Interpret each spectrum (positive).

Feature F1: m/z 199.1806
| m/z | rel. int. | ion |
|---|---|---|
| 72.045 | 6 | C3H6NO+ |
| 74.097 | 100 | C4H12N+ |
| 83.086 | 6 | C6H11+ |
| 100.076 | 29 | C5H10NO+ |
| 102.924 | 2 |  |
| 117.103 | 2 |  |
| 149.013 | 2 |  |
| 194.942 | 2 |  |
| 199.181 | 24 | precursor |
Ion C11H23N2O+, likely [M+H]+ of C11H22N2O; structure open. Class: Organic carbonic acids and derivatives. Confidence 0.96. Eluted at 4.1 min.
Structure candidates for C11H22N2O [M+H]+, most likely first: 3-cyclohexyl-1,1-diethylurea, CCN(CC)C(=O)NC1CCCCC1, p=20%; not listed, p=80%

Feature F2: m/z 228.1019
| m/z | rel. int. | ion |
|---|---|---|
| 74.992 | 6 |  |
| 81.070 | 9 | C6H9+ |
| 116.107 | 6 |  |
| 165.070 | 12 | C13H9+ |
| 180.080 | 8 |  |
| 182.096 | 100 | C13H12N+ |
| 228.102 | 79 | precursor |
Ion formula C14H14NO2+; adduct and structure open. Confidence 1.00. Eluted at 4.1 min.

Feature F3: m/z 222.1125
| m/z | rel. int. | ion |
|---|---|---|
| 67.055 | 12 | C5H7+ |
| 82.066 | 66 | C5H8N+ |
| 94.066 | 30 | C6H8N+ |
| 95.050 | 15 | C6H7O+ |
| 110.060 | 78 | C6H8NO+ |
| 113.060 | 23 | C6H9O2+ |
| 138.055 | 100 | C7H8NO2+ |
| 148.112 | 44 | C10H14N+ |
| 176.107 | 6 | C11H14NO+ |
| 194.118 | 48 | C11H16NO2+ |
Ion C12H16NO3+, likely [M+H]+ of C12H15NO3; structure open. Confidence 0.80. Eluted at 4.2 min.
Structure candidates for C12H15NO3 [M+H]+, most likely first: CCC(C)C1C(=O)OCc2ccc(C=O)n21, p=24%; Cc1ccc(C=O)n1C1C(=O)OC(C)C1C (in silico), p=3%; not listed, p=73%

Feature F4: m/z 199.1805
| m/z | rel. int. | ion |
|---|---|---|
| 55.055 | 2 |  |
| 72.045 | 5 | C3H6NO+ |
| 73.952 | 2 |  |
| 74.097 | 100 | C4H12N+ |
| 83.086 | 6 | C6H11+ |
| 100.076 | 28 | C5H10NO+ |
| 199.181 | 25 | precursor |
Ion C11H23N2O+, likely [M+H]+ of C11H22N2O; structure open. Class: Organic carbonic acids and derivatives. Confidence 0.96. Eluted at 4.2 min.
Structure candidates for C11H22N2O [M+H]+, most likely first: 3-cyclohexyl-1,1-diethylurea, CCN(CC)C(=O)NC1CCCCC1, p=20%; not listed, p=80%

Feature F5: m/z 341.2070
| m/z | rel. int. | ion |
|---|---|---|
| 69.070 | 17 | C5H9+ |
| 86.096 | 3 |  |
| 114.055 | 75 | C5H8NO2+ |
| 126.055 | 2 |  |
| 140.070 | 2 |  |
| 182.118 | 100 | C10H16NO2+ |
| 210.112 | 11 |  |
| 264.271 | 2 |  |
| 295.201 | 5 | C16H27N2O3+ |
| 306.278 | 8 |  |
Ion C17H29N2O5+, likely [M+H]+ of C17H28N2O5; structure open. Class: Carboxylic acids and derivatives. Confidence 0.89. Eluted at 4.2 min.

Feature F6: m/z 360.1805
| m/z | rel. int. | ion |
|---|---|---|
| 103.039 | 32 | C4H7O3+ |
| 168.081 | 32 | C12H10N+ |
| 214.086 | 42 | C13H12NO2+ |
| 254.154 | 30 | C17H20NO+ |
| 270.149 | 100 | C17H20NO2+ |
| 282.148 | 75 | C18H20NO2+ |
| 296.164 | 37 | C19H22NO2+ |
| 300.159 | 77 | C18H22NO3+ |
| 314.175 | 29 | C19H24NO3+ |
| 360.181 | 30 | precursor |
Ion C20H26NO5+, likely [M+H]+ of C20H25NO5; structure open. Confidence 0.99. Eluted at 4.2 min.

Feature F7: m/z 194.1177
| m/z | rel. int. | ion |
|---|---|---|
| 82.066 | 12 | C5H8N+ |
| 94.065 | 9 | C6H8N+ |
| 110.061 | 3 | C6H8NO+ |
| 113.060 | 3 | C6H9O2+ |
| 134.060 | 4 | C8H8NO+ |
| 135.044 | 8 | C8H7O2+ |
| 138.055 | 68 | C7H8NO2+ |
| 148.112 | 16 | C10H14N+ |
| 149.059 | 6 | C9H9O2+ |
| 194.117 | 100 | precursor |
Ion formula C11H16NO2+; adduct and structure open. May be an in-source fragment. Confidence 1.00. Eluted at 4.2 min.

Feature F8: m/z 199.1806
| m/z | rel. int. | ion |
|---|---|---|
| 55.055 | 2 |  |
| 65.063 | 2 |  |
| 72.045 | 6 | C3H6NO+ |
| 74.097 | 100 | C4H12N+ |
| 83.086 | 6 | C6H11+ |
| 100.076 | 30 | C5H10NO+ |
| 117.102 | 3 |  |
| 188.101 | 2 |  |
| 199.181 | 24 | precursor |
Ion C11H23N2O+, likely [M+H]+ of C11H22N2O; structure open. Class: Organic carbonic acids and derivatives. Confidence 0.96. Eluted at 4.3 min.
Structure candidates for C11H22N2O [M+H]+, most likely first: 3-cyclohexyl-1,1-diethylurea, CCN(CC)C(=O)NC1CCCCC1, p=20%; not listed, p=80%

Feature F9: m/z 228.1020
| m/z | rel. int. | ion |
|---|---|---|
| 115.054 | 3 |  |
| 117.070 | 2 |  |
| 155.086 | 2 |  |
| 165.070 | 13 | C13H9+ |
| 167.073 | 3 |  |
| 180.081 | 7 | C13H10N+ |
| 182.096 | 100 | C13H12N+ |
| 217.862 | 5 |  |
| 217.889 | 2 |  |
| 228.102 | 79 | precursor |
Ion formula C14H14NO2+; adduct and structure open. Confidence 1.00. Eluted at 4.3 min.

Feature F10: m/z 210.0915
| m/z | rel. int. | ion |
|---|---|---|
| 115.054 | 11 | C9H7+ |
| 165.070 | 32 | C13H9+ |
| 167.073 | 15 | C12H9N+• |
| 180.081 | 4 | C13H10N+ |
| 181.089 | 5 | C13H11N+• |
| 182.096 | 28 | C13H12N+ |
| 192.081 | 2 | C14H10N+ |
| 193.065 | 2 | C14H9O+ |
| 208.076 | 5 |  |
| 210.091 | 100 | precursor |
Ion formula C14H12NO+; adduct and structure open. Confidence 1.00. Eluted at 4.3 min.

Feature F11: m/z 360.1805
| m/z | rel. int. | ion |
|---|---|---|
| 155.073 | 22 | C11H9N+• |
| 168.081 | 27 | C12H10N+ |
| 214.086 | 30 | C13H12NO2+ |
| 254.155 | 25 | C17H20NO+ |
| 270.149 | 100 | C17H20NO2+ |
| 282.148 | 63 | C18H20NO2+ |
| 296.164 | 35 |  |
| 300.159 | 39 | C18H22NO3+ |
| 314.175 | 22 | C19H24NO3+ |
| 360.182 | 25 | precursor |
Ion C20H26NO5+, likely [M+H]+ of C20H25NO5; structure open. Confidence 0.99. Eluted at 4.3 min.

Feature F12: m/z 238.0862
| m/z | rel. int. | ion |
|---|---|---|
| 72.081 | 2 |  |
| 115.055 | 3 |  |
| 156.102 | 4 |  |
| 165.070 | 14 | C13H9+ |
| 167.073 | 4 |  |
| 180.082 | 2 |  |
| 182.096 | 14 | C13H12N+ |
| 210.091 | 100 | C14H12NO+ |
| 210.114 | 3 |  |
| 210.149 | 5 |  |
Ion formula C15H12NO2+; adduct and structure open. Confidence 1.00. Eluted at 4.3 min.

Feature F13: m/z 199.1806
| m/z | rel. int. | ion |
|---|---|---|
| 55.055 | 3 |  |
| 72.045 | 6 | C3H6NO+ |
| 74.097 | 100 | C4H12N+ |
| 83.086 | 5 | C6H11+ |
| 100.076 | 33 | C5H10NO+ |
| 117.102 | 3 |  |
| 157.128 | 2 |  |
| 199.181 | 24 | precursor |
Ion C11H23N2O+, likely [M+H]+ of C11H22N2O; structure open. Class: Organic carbonic acids and derivatives. Confidence 0.96. Eluted at 4.4 min.
Structure candidates for C11H22N2O [M+H]+, most likely first: 3-cyclohexyl-1,1-diethylurea, CCN(CC)C(=O)NC1CCCCC1, p=20%; not listed, p=80%

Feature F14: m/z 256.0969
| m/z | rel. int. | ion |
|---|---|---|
| 115.055 | 6 | C9H7+ |
| 165.070 | 21 | C13H9+ |
| 167.073 | 6 |  |
| 180.081 | 12 | C13H10N+ |
| 182.096 | 100 | C13H12N+ |
| 210.091 | 35 | C14H12NO+ |
| 210.149 | 7 |  |
| 214.122 | 5 |  |
| 222.116 | 5 |  |
| 228.102 | 45 | C14H14NO2+ |
Ion C15H14NO3+, likely [M+H]+ of C15H13NO3; structure open. Confidence 0.79. Eluted at 4.4 min.
Structure candidates for C15H13NO3 [M+H]+, most likely first: O=Cc1ccc2n1C(Cc1ccccc1)C(=O)OC2, p=31%; not listed, p=69%

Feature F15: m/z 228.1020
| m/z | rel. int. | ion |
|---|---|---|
| 81.070 | 6 | C6H9+ |
| 83.086 | 4 |  |
| 91.055 | 5 | C7H7+ |
| 95.086 | 10 |  |
| 109.101 | 6 |  |
| 165.070 | 13 | C13H9+ |
| 180.081 | 8 | C13H10N+ |
| 182.096 | 100 | C13H12N+ |
| 210.092 | 5 | C14H12NO+ |
| 228.102 | 74 | precursor |
Ion formula C14H14NO2+; adduct and structure open. Confidence 1.00. Eluted at 4.4 min.

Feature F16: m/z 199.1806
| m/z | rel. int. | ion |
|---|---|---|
| 55.055 | 4 |  |
| 57.071 | 3 |  |
| 70.950 | 2 |  |
| 72.045 | 6 | C3H6NO+ |
| 74.097 | 100 | C4H12N+ |
| 83.086 | 6 | C6H11+ |
| 86.097 | 3 |  |
| 100.076 | 29 | C5H10NO+ |
| 150.922 | 2 |  |
| 199.181 | 21 | precursor |
Ion C11H23N2O+, likely [M+H]+ of C11H22N2O; structure open. Class: Organic carbonic acids and derivatives. Confidence 0.96. Eluted at 4.4 min.
Structure candidates for C11H22N2O [M+H]+, most likely first: 3-cyclohexyl-1,1-diethylurea, CCN(CC)C(=O)NC1CCCCC1, p=20%; not listed, p=80%

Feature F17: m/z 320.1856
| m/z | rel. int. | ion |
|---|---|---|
| 67.055 | 13 | C5H7+ |
| 95.086 | 2 | C7H11+ |
| 109.102 | 18 | C8H13+ |
| 115.861 | 2 |  |
| 120.081 | 100 | C8H10N+ |
| 149.060 | 2 | C9H9O2+ |
| 166.086 | 46 | C9H12NO2+ |
| 173.117 | 2 |  |
| 274.180 | 4 | C17H24NO2+ |
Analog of 3-hydroxynonanoyl phenylalanine (CCCCCCC(O)CC(=O)NC(Cc1ccccc1)C(=O)O); mass difference -2.0157, -H2. Formula C18H25NO4, [M+H]+. Suggests two fewer hydrogens (one more ring or double bond). The formula is firmer than the structure. Eluted at 4.5 min.

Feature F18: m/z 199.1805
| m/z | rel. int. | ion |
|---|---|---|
| 55.055 | 3 |  |
| 69.070 | 2 |  |
| 72.045 | 6 | C3H6NO+ |
| 74.097 | 100 | C4H12N+ |
| 83.086 | 7 | C6H11+ |
| 100.076 | 26 | C5H10NO+ |
| 117.103 | 3 |  |
| 194.944 | 2 |  |
| 199.180 | 22 | precursor |
Ion C11H23N2O+, likely [M+H]+ of C11H22N2O; structure open. Class: Organic carbonic acids and derivatives. Confidence 0.96. Eluted at 4.5 min.
Structure candidates for C11H22N2O [M+H]+, most likely first: 3-cyclohexyl-1,1-diethylurea, CCN(CC)C(=O)NC1CCCCC1, p=20%; not listed, p=80%

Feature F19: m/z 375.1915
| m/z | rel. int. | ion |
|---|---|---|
| 57.071 | 5 | C4H9+ |
| 70.066 | 36 | C4H8N+ |
| 85.065 | 6 | C5H9O+ |
| 116.071 | 100 | C5H10NO2+ |
| 120.081 | 41 | C8H10N+ |
| 218.958 | 6 |  |
| 218.984 | 17 |  |
| 232.132 | 8 |  |
| 258.148 | 3 |  |
| 303.327 | 3 |  |
Ion C20H27N2O5+, likely [M+H]+ of C20H26N2O5; structure open. Class: Carboxylic acids and derivatives. Confidence 0.98. Eluted at 4.5 min.
Structure candidates for C20H26N2O5 [M+H]+, most likely first: CC(C)CC(=O)C(=O)NC(Cc1ccccc1)C(=O)N1CCCC1C(=O)O (in silico), p=11%; CCC(C)C(=O)C(=O)NC(Cc1ccccc1)C(=O)N1CCCC1C(=O)O (in silico), p=8%; not listed, p=81%

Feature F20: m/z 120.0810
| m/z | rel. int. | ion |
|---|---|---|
| 78.931 | 7 |  |
| 91.055 | 7 | C7H7+ |
| 92.058 | 19 |  |
| 93.070 | 9 | C7H9+ |
| 103.055 | 40 | C8H7+ |
| 114.971 | 5 |  |
| 120.081 | 100 | precursor |
Ion formula C8H10N+; adduct and structure open. May be an in-source fragment. Confidence 1.00. Eluted at 4.5 min.

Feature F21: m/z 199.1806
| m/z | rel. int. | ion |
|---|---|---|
| 55.055 | 2 |  |
| 69.071 | 2 |  |
| 72.045 | 6 | C3H6NO+ |
| 74.097 | 100 | C4H12N+ |
| 83.086 | 6 | C6H11+ |
| 100.076 | 29 | C5H10NO+ |
| 188.166 | 2 |  |
| 199.181 | 28 | precursor |
Ion C11H23N2O+, likely [M+H]+ of C11H22N2O; structure open. Class: Organic carbonic acids and derivatives. Confidence 0.96. Eluted at 4.6 min.
Structure candidates for C11H22N2O [M+H]+, most likely first: 3-cyclohexyl-1,1-diethylurea, CCN(CC)C(=O)NC1CCCCC1, p=20%; not listed, p=80%

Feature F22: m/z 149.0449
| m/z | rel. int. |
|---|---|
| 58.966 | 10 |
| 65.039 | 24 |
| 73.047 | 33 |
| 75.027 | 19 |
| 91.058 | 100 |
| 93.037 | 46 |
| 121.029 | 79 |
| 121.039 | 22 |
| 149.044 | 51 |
Unknown. Eluted at 4.7 min.

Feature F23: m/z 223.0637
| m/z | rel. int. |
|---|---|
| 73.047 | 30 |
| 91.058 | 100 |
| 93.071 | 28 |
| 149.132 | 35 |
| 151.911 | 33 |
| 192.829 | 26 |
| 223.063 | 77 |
Not annotated. Eluted at 4.7 min.

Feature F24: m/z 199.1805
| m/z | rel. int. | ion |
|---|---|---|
| 55.055 | 3 |  |
| 72.045 | 7 | C3H6NO+ |
| 74.097 | 100 | C4H12N+ |
| 83.086 | 6 | C6H11+ |
| 100.076 | 29 | C5H10NO+ |
| 122.094 | 2 |  |
| 147.105 | 2 |  |
| 199.181 | 25 | precursor |
Ion C11H23N2O+, likely [M+H]+ of C11H22N2O; structure open. Class: Organic carbonic acids and derivatives. Confidence 0.96. Eluted at 4.7 min.
Structure candidates for C11H22N2O [M+H]+, most likely first: 3-cyclohexyl-1,1-diethylurea, CCN(CC)C(=O)NC1CCCCC1, p=20%; not listed, p=80%

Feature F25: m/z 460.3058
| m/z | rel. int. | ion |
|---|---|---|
| 69.070 | 5 | C5H9+ |
| 93.071 | 4 | C7H9+ |
| 120.081 | 100 | C8H10N+ |
| 166.086 | 36 | C9H12NO2+ |
| 357.411 | 5 |  |
Ion C27H42NO5+, likely [M+H]+ of C27H41NO5; structure open. Class: Carboxylic acids and derivatives. Confidence 0.83. Eluted at 4.8 min.

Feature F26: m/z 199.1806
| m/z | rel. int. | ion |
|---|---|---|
| 55.055 | 3 |  |
| 62.067 | 2 |  |
| 72.045 | 5 | C3H6NO+ |
| 74.097 | 100 | C4H12N+ |
| 83.086 | 6 | C6H11+ |
| 100.076 | 30 | C5H10NO+ |
| 117.102 | 3 |  |
| 137.839 | 2 |  |
| 199.181 | 23 | precursor |
Ion C11H23N2O+, likely [M+H]+ of C11H22N2O; structure open. Class: Organic carbonic acids and derivatives. Confidence 0.96. Eluted at 4.8 min.
Structure candidates for C11H22N2O [M+H]+, most likely first: 3-cyclohexyl-1,1-diethylurea, CCN(CC)C(=O)NC1CCCCC1, p=20%; not listed, p=80%

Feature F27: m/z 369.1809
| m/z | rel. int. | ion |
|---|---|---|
| 167.056 | 8 |  |
| 182.096 | 34 | C13H12N+ |
| 188.143 | 14 | C13H18N+ |
| 210.070 | 7 |  |
| 210.091 | 100 | C14H12NO+ |
| 218.761 | 7 |  |
| 238.086 | 9 | C15H12NO2+ |
| 295.181 | 18 | C19H23N2O+ |
| 303.330 | 7 |  |
| 323.176 | 47 | C20H23N2O2+ |
Ion C21H25N2O4+, likely [M+H]+ of C21H24N2O4; structure open. Class: Carboxylic acids and derivatives. Confidence 0.97. Eluted at 4.8 min.

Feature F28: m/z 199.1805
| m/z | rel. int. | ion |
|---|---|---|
| 51.065 | 2 |  |
| 55.055 | 2 |  |
| 72.045 | 7 | C3H6NO+ |
| 74.097 | 100 | C4H12N+ |
| 83.086 | 7 | C6H11+ |
| 100.076 | 31 | C5H10NO+ |
| 117.103 | 2 |  |
| 149.848 | 2 |  |
| 199.181 | 26 | precursor |
Ion C11H23N2O+, likely [M+H]+ of C11H22N2O; structure open. Class: Organic carbonic acids and derivatives. Confidence 0.96. Eluted at 4.9 min.
Structure candidates for C11H22N2O [M+H]+, most likely first: 3-cyclohexyl-1,1-diethylurea, CCN(CC)C(=O)NC1CCCCC1, p=20%; not listed, p=80%

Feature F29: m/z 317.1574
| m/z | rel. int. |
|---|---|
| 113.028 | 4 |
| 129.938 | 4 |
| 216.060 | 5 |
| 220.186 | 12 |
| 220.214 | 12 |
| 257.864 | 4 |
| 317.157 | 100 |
No confident match or formula. Eluted at 4.9 min.

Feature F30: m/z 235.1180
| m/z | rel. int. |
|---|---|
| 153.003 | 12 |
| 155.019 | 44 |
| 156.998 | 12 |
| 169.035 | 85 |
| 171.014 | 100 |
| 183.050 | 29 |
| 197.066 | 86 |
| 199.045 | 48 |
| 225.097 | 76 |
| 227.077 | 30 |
Unassigned. Eluted at 4.9 min.

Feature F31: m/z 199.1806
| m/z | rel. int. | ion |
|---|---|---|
| 69.070 | 2 |  |
| 72.045 | 6 | C3H6NO+ |
| 74.097 | 100 | C4H12N+ |
| 83.086 | 7 | C6H11+ |
| 88.020 | 2 |  |
| 100.076 | 30 | C5H10NO+ |
| 111.118 | 2 |  |
| 117.102 | 3 |  |
| 128.951 | 2 |  |
| 199.180 | 24 | precursor |
Ion C11H23N2O+, likely [M+H]+ of C11H22N2O; structure open. Class: Organic carbonic acids and derivatives. Confidence 0.96. Eluted at 5.0 min.
Structure candidates for C11H22N2O [M+H]+, most likely first: 3-cyclohexyl-1,1-diethylurea, CCN(CC)C(=O)NC1CCCCC1, p=20%; not listed, p=80%

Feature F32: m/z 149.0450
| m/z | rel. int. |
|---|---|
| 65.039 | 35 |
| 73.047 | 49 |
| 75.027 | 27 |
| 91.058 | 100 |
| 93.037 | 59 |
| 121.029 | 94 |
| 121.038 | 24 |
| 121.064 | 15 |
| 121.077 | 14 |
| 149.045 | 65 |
Unassigned. Eluted at 5.0 min.

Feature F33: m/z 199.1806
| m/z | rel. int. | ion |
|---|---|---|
| 69.070 | 2 |  |
| 72.045 | 4 | C3H6NO+ |
| 74.097 | 100 | C4H12N+ |
| 83.086 | 6 | C6H11+ |
| 100.076 | 35 | C5H10NO+ |
| 102.007 | 2 |  |
| 194.944 | 2 |  |
| 199.181 | 27 | precursor |
Ion C11H23N2O+, likely [M+H]+ of C11H22N2O; structure open. Class: Organic carbonic acids and derivatives. Confidence 0.96. Eluted at 5.1 min.
Structure candidates for C11H22N2O [M+H]+, most likely first: 3-cyclohexyl-1,1-diethylurea, CCN(CC)C(=O)NC1CCCCC1, p=20%; not listed, p=80%

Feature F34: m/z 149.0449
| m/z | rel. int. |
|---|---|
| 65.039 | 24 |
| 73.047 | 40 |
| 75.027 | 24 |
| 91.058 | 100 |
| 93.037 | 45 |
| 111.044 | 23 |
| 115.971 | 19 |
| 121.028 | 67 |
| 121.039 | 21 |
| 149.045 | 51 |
No confident match or formula. Eluted at 5.1 min.

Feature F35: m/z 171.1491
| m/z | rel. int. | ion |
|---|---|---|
| 55.055 | 10 | C4H7+ |
| 70.878 | 2 |  |
| 72.045 | 87 | C3H6NO+ |
| 83.086 | 21 | C6H11+ |
| 89.071 | 100 | C3H9N2O+ |
| 100.112 | 14 | C6H14N+ |
| 148.977 | 4 |  |
| 171.149 | 89 | precursor |
Ion C9H19N2O+, likely [M+H]+ of C9H18N2O; structure open. Confidence 0.90. Eluted at 5.1 min.
Structure candidates for C9H18N2O [M+H]+, most likely first: 3-Cyclohexyl-1,1-dimethylurea, CN(C)C(=O)NC1CCCCC1, p=28%; not listed, p=72%

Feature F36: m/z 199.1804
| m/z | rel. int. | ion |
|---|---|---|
| 52.989 | 1 |  |
| 55.055 | 3 |  |
| 72.045 | 6 | C3H6NO+ |
| 74.097 | 100 | C4H12N+ |
| 83.086 | 6 | C6H11+ |
| 100.076 | 28 | C5H10NO+ |
| 117.103 | 2 |  |
| 155.010 | 2 |  |
| 199.180 | 23 | precursor |
Ion C11H23N2O+, likely [M+H]+ of C11H22N2O; structure open. Class: Organic carbonic acids and derivatives. Confidence 0.96. Eluted at 5.2 min.
Structure candidates for C11H22N2O [M+H]+, most likely first: 3-cyclohexyl-1,1-diethylurea, CCN(CC)C(=O)NC1CCCCC1, p=20%; not listed, p=80%

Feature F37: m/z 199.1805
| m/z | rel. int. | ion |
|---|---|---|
| 55.055 | 3 |  |
| 57.070 | 2 |  |
| 72.045 | 7 | C3H6NO+ |
| 74.097 | 100 | C4H12N+ |
| 83.086 | 7 | C6H11+ |
| 83.091 | 2 |  |
| 100.076 | 26 | C5H10NO+ |
| 117.103 | 2 |  |
| 132.034 | 2 |  |
| 199.181 | 21 | precursor |
Ion C11H23N2O+, likely [M+H]+ of C11H22N2O; structure open. Class: Organic carbonic acids and derivatives. Confidence 0.96. Eluted at 5.2 min.
Structure candidates for C11H22N2O [M+H]+, most likely first: 3-cyclohexyl-1,1-diethylurea, CCN(CC)C(=O)NC1CCCCC1, p=20%; not listed, p=80%

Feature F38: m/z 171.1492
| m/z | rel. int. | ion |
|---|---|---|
| 52.963 | 2 |  |
| 55.055 | 10 | C4H7+ |
| 72.045 | 85 | C3H6NO+ |
| 83.086 | 24 | C6H11+ |
| 89.071 | 100 | C3H9N2O+ |
| 100.113 | 13 | C6H14N+ |
| 148.977 | 3 |  |
| 167.865 | 2 |  |
| 171.149 | 83 | precursor |
Ion C9H19N2O+, likely [M+H]+ of C9H18N2O; structure open. Confidence 0.90. Eluted at 5.3 min.
Structure candidates for C9H18N2O [M+H]+, most likely first: 3-Cyclohexyl-1,1-dimethylurea, CN(C)C(=O)NC1CCCCC1, p=28%; not listed, p=72%

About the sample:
The study covers: Botrytis cinerea, Bacillus subtilis
Mass spectrometer: Q Exactive HF
This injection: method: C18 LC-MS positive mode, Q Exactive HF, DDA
Study: Botrytis-Bacillus - Interaction
Repository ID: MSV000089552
